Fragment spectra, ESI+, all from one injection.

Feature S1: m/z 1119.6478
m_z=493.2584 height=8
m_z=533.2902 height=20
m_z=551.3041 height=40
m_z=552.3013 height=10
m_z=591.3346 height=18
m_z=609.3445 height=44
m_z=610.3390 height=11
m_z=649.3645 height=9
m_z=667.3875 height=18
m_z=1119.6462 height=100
Unknown. Retention time: 6.6 min.

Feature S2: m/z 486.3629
m_z=59.0489 height=83 ann=C3H7O+
m_z=101.0594 height=11 ann=C5H9O2+
m_z=103.0750 height=100 ann=C5H11O2+
m_z=115.0751 height=13 ann=C6H11O2+
m_z=117.0907 height=80 ann=C6H13O2+
m_z=121.0860 height=6 ann=C5H13O3+
m_z=161.1169 height=39 ann=C8H17O3+
m_z=175.1328 height=19 ann=C9H19O3+
m_z=185.1170 height=19 ann=C10H17O3+
m_z=219.1633 height=9
Ion C23H52NO9+, likely [M+NH4]+ of C23H48O9; structure open. Retention time: 6.6 min.

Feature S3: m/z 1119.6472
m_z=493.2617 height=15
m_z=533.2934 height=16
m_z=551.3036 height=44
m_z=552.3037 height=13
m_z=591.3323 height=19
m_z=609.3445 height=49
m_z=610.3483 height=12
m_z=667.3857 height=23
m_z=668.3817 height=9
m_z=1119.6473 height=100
Unknown. Retention time: 6.6 min.

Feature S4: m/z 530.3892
m_z=59.0468 height=12
m_z=59.0499 height=50 ann=C3H7O+
m_z=89.0594 height=46 ann=C4H9O2+
m_z=101.0594 height=13 ann=C5H9O2+
m_z=103.0751 height=100 ann=C5H11O2+
m_z=117.0907 height=52 ann=C6H13O2+
m_z=147.1015 height=32 ann=C7H15O3+
m_z=161.1171 height=29 ann=C8H17O3+
m_z=175.1331 height=13 ann=C9H19O3+
m_z=205.1440 height=11
Ion C25H56NO10+, likely [M+NH4]+ of C25H52O10; structure open. Retention time: 6.6 min.
Structure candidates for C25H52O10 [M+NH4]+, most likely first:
CC(CO)OCC(C)OCC(C)OCC(C)OCC(C)OCC(C)OCC(C)OCCOCCO (in silico), p=0.13
none of these, p=0.87

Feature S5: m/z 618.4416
m_z=59.0495 height=32 ann=C3H7O+
m_z=87.0437 height=15 ann=C4H7O2+
m_z=89.0594 height=100 ann=C4H9O2+
m_z=101.0592 height=22 ann=C5H9O2+
m_z=103.0751 height=64 ann=C5H11O2+
m_z=117.0906 height=21 ann=C6H13O2+
m_z=133.0857 height=49 ann=C6H13O3+
m_z=147.1014 height=51 ann=C7H15O3+
m_z=161.1173 height=14 ann=C8H17O3+
m_z=191.1267 height=11 ann=C9H19O4+
Ion C29H64NO12+, likely [M+NH4]+ of C29H60O12; structure open. Retention time: 6.8 min.

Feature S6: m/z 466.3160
m_z=76.0391 height=4 ann=C2H6NO2+
m_z=170.1174 height=50 ann=C9H16NO2+
m_z=214.1434 height=5 ann=C11H20NO3+
m_z=319.2428 height=5
m_z=337.2527 height=9 ann=C24H33O+
m_z=355.2626 height=100 ann=C24H35O2+
m_z=373.2733 height=12 ann=C24H37O3+
m_z=412.2813 height=4
m_z=448.3055 height=21 ann=C26H42NO5+
m_z=466.3194 height=23 ann=C26H44NO6+ (precursor)
The ion is C26H44NO6+. Retention time: 6.8 min.

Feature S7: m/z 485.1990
m_z=195.0626 height=10 ann=C8H12NaO4+
m_z=209.0782 height=17 ann=C9H14NaO4+
m_z=213.0731 height=23 ann=C8H14NaO5+
m_z=295.1148 height=81 ann=C13H20NaO6+
m_z=299.1096 height=33 ann=C12H20NaO7+
m_z=313.1254 height=32 ann=C13H22NaO7+
m_z=381.1514 height=43 ann=C17H26NaO8+
m_z=385.1460 height=10 ann=C16H26NaO9+
m_z=399.1619 height=28 ann=C17H28NaO9+
m_z=485.1983 height=100 ann=C21H34NaO11+ (precursor)
Ion C21H34NaO11+, likely [M+Na]+ of C21H34O11; structure open. Retention time: 6.8 min.
Structure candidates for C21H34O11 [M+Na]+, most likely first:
COC(=O)CC(C)OC(=O)CC(C)OC(=O)CC(C)OC(=O)CC(C)OC(=O)CC(C)O (in silico), p=0.20
none of these, p=0.80

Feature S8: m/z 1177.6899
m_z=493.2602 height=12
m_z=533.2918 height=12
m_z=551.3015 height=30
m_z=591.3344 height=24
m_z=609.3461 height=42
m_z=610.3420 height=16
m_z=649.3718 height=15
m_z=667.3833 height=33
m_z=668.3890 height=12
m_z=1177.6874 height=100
No confident match or formula. Retention time: 6.9 min.

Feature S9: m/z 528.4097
m_z=59.0468 height=14
m_z=59.0499 height=50 ann=C3H7O+
m_z=99.0802 height=4 ann=C6H11O+
m_z=101.0956 height=5 ann=C6H13O+
m_z=115.0749 height=7 ann=C6H11O2+
m_z=117.0907 height=100 ann=C6H13O2+
m_z=131.0698 height=5 ann=C6H11O3+
m_z=135.1016 height=5 ann=C6H15O3+
m_z=175.1327 height=32 ann=C9H19O3+
m_z=233.1742 height=10 ann=C12H25O4+
Ion C26H58NO9+, likely [M+NH4]+ of C26H54O9; structure open. Class: Organooxygen compounds. Retention time: 7.1 min.
Structure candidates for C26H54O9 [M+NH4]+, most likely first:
CCOC(C)COC(C)COC(C)COC(C)COC(C)COC(C)COC(C)COC(C)CO, p=0.39
CCOCC(C)OCC(C)OCC(C)OCC(C)OCC(C)OCC(C)OCC(C)OCC(C)O, p=0.30
none of these, p=0.31

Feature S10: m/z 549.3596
m_z=452.3004 height=1
m_z=487.3221 height=1 ann=C24H48NaO8+
m_z=549.3591 height=100 ann=C26H54NaO10+ (precursor)
Ion C26H54NaO10+, likely [M+Na]+ of C26H54O10; structure open. Another ion of the same compound would help confirm this. Retention time: 7.2 min.

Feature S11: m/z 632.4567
m_z=59.0497 height=67 ann=C3H7O+
m_z=75.0435 height=23 ann=C3H7O2+
m_z=89.0593 height=62 ann=C4H9O2+
m_z=103.0749 height=99 ann=C5H11O2+
m_z=115.0750 height=55 ann=C6H11O2+
m_z=117.0906 height=64 ann=C6H13O2+
m_z=133.0856 height=100 ann=C6H13O3+
m_z=147.1012 height=38 ann=C7H15O3+
m_z=161.1166 height=28 ann=C8H17O3+
m_z=173.1169 height=27 ann=C9H17O3+
Ion C30H66NO12+, likely [M+NH4]+ of C30H62O12; structure open. Retention time: 7.2 min.

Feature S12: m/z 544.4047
m_z=59.0468 height=13
m_z=59.0498 height=53 ann=C3H7O+
m_z=101.0594 height=9 ann=C5H9O2+
m_z=103.0750 height=100 ann=C5H11O2+
m_z=115.0751 height=10 ann=C6H11O2+
m_z=117.0907 height=60 ann=C6H13O2+
m_z=148.0037 height=9
m_z=161.1170 height=39 ann=C8H17O3+
m_z=175.1327 height=13 ann=C9H19O3+
m_z=219.1590 height=8 ann=C11H23O4+
Ion C26H58NO10+, likely [M+NH4]+ of C26H54O10; structure open. Class: Organooxygen compounds. Retention time: 7.2 min.

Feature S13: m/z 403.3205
m_z=149.1328 height=6 ann=C11H17+
m_z=199.1475 height=6 ann=C15H19+
m_z=213.1635 height=7 ann=C16H21+
m_z=253.1953 height=5
m_z=270.2422 height=11
m_z=349.2876 height=6 ann=C26H37+
m_z=367.2987 height=16 ann=C26H39O+
m_z=385.2466 height=6
m_z=385.3100 height=100 ann=C26H41O2+
m_z=403.3176 height=11 ann=C26H43O3+ (precursor)
The ion is C26H43O3+. Retention time: 7.5 min.

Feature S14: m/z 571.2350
m_z=281.0988 height=38 ann=C12H18NaO6+
m_z=295.1144 height=97 ann=C13H20NaO6+
m_z=299.1093 height=61 ann=C12H20NaO7+
m_z=313.1250 height=30 ann=C13H22NaO7+
m_z=381.1509 height=100 ann=C17H26NaO8+
m_z=385.1458 height=25 ann=C16H26NaO9+
m_z=399.1613 height=40 ann=C17H28NaO9+
m_z=467.1874 height=48 ann=C21H32NaO10+
m_z=485.1979 height=35 ann=C21H34NaO11+
m_z=571.2336 height=98 ann=C25H40NaO13+ (precursor)
Ion C25H40NaO13+, likely [M+Na]+ of C25H40O13; structure open. Retention time: 7.5 min.
Structure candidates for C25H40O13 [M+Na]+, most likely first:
COC(=O)CC(C)OC(=O)CC(C)OC(=O)CC(C)OC(=O)CC(C)OC(=O)CC(C)OC(=O)CC(C)O (in silico), p=0.18
CCC(O)C(=O)OC(CC)C(=O)OC(CC)C(=O)OC(CC)C(=O)OC(CC)C(=O)OC(CC)C(=O)OC, p=0.04
none of these, p=0.78

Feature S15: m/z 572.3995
m_z=59.0468 height=5
m_z=59.0498 height=17 ann=C3H7O+
m_z=89.0595 height=5 ann=C4H9O2+
m_z=103.0750 height=9 ann=C5H11O2+
m_z=117.0906 height=17 ann=C6H13O2+
m_z=131.0700 height=100 ann=C6H11O3+
m_z=133.0852 height=6 ann=C6H13O3+
m_z=175.1323 height=5 ann=C9H19O3+
m_z=189.1127 height=4
Ion C27H58NO11+, likely [M+NH4]+ of C27H54O11; structure open. Retention time: 7.8 min.
Structure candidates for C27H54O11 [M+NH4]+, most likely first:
CC(O)COC(C)COC(C)COC(C)COC(C)COC(C)COC(C)COC(C)COC(C)C(=O)O (in silico), p=0.21
CC(O)COC(C)COC(C)COC(C)C(=O)OC(C)COC(C)COC(C)COC(C)COC(C)CO, p=0.06
CC(O)COC(C)COC(C)COC(C)COC(C)COC(C)COC(C)COC(C)COCCC(=O)O, p=0.04
none of these, p=0.69

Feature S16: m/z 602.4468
m_z=59.0468 height=20
m_z=59.0498 height=75 ann=C3H7O+
m_z=99.0805 height=9 ann=C6H11O+
m_z=101.0595 height=13 ann=C5H9O2+
m_z=103.0750 height=100 ann=C5H11O2+
m_z=115.0750 height=15 ann=C6H11O2+
m_z=117.0907 height=93 ann=C6H13O2+
m_z=161.1168 height=35 ann=C8H17O3+
m_z=175.1323 height=23 ann=C9H19O3+
m_z=219.1593 height=14 ann=C11H23O4+
Ion C29H64NO11+, likely [M+NH4]+ of C29H60O11; structure open. Retention time: 7.8 min.

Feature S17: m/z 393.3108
m_z=266.2475 height=19 ann=C17H32NO+
m_z=357.2893 height=4 ann=C23H37N2O+
m_z=375.3000 height=91 ann=C23H39N2O2+
m_z=393.3105 height=100 ann=C23H41N2O3+ (precursor)
The ion is C23H41N2O3+. Retention time: 7.9 min.

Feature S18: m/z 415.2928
m_z=73.0644 height=9 ann=C4H9O+
m_z=83.0851 height=5 ann=C6H11+
m_z=98.9837 height=4
m_z=101.0957 height=9 ann=C6H13O+
m_z=124.9995 height=13
m_z=143.0101 height=16 ann=C7H4NaO2+
m_z=199.0726 height=16 ann=C11H12NaO2+
m_z=225.0882 height=8
m_z=243.0989 height=11 ann=C13H16NaO3+
m_z=415.2931 height=100 ann=C23H40N2NaO3+ (precursor)
The ion is C23H40N2NaO3+. Another ion of the same compound would help confirm this. Retention time: 7.9 min.

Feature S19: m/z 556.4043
m_z=59.0494 height=64 ann=C3H7O+
m_z=97.0645 height=10 ann=C6H9O+
m_z=99.0797 height=5 ann=C6H11O+
m_z=101.0954 height=5 ann=C6H13O+
m_z=115.0749 height=65 ann=C6H11O2+
m_z=117.0906 height=100 ann=C6H13O2+
m_z=135.1008 height=5 ann=C6H15O3+
m_z=175.1323 height=29 ann=C9H19O3+
m_z=233.1731 height=6
Ion C27H58NO10+, likely [M+NH4]+ of C27H54O10; structure open. Class: Organooxygen compounds. Retention time: 8.0 min.
Structure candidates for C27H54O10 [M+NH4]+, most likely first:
CC(O)COC(C)COC(C)COC(C)COC(C)COC(C)COC(C)COC(C)COCC1CO1 (in silico), p=0.11
CC(CO)OCC(C)OCC(C)OCC(C)OCC(C)OCC(C)OCC(C)OCC(C)OCC1CO1 (in silico), p=0.03
none of these, p=0.86

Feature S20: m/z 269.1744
m_z=95.0851 height=42 ann=C7H11+
m_z=109.1008 height=53 ann=C8H13+
m_z=123.1166 height=45 ann=C9H15+
m_z=139.0753 height=42 ann=C8H11O2+
m_z=163.1478 height=61 ann=C12H19+
m_z=165.1635 height=100 ann=C12H21+
m_z=167.0699 height=59 ann=C9H11O3+
m_z=209.1531 height=61 ann=C13H21O2+
m_z=233.1530 height=42 ann=C15H21O2+
m_z=251.1620 height=38
The ion is C15H25O4+. Retention time: 8.2 min.

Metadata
Source given for the study: environmental samples
MS platform: LTQ Orbitrap Elite
Run details: material: aerosol; setting: coastal air; method: LC-MS/MS positive mode, LTQ Orbitrap Elite; latitude and longitude as deposited: 32.63 N, 117.14 W
Data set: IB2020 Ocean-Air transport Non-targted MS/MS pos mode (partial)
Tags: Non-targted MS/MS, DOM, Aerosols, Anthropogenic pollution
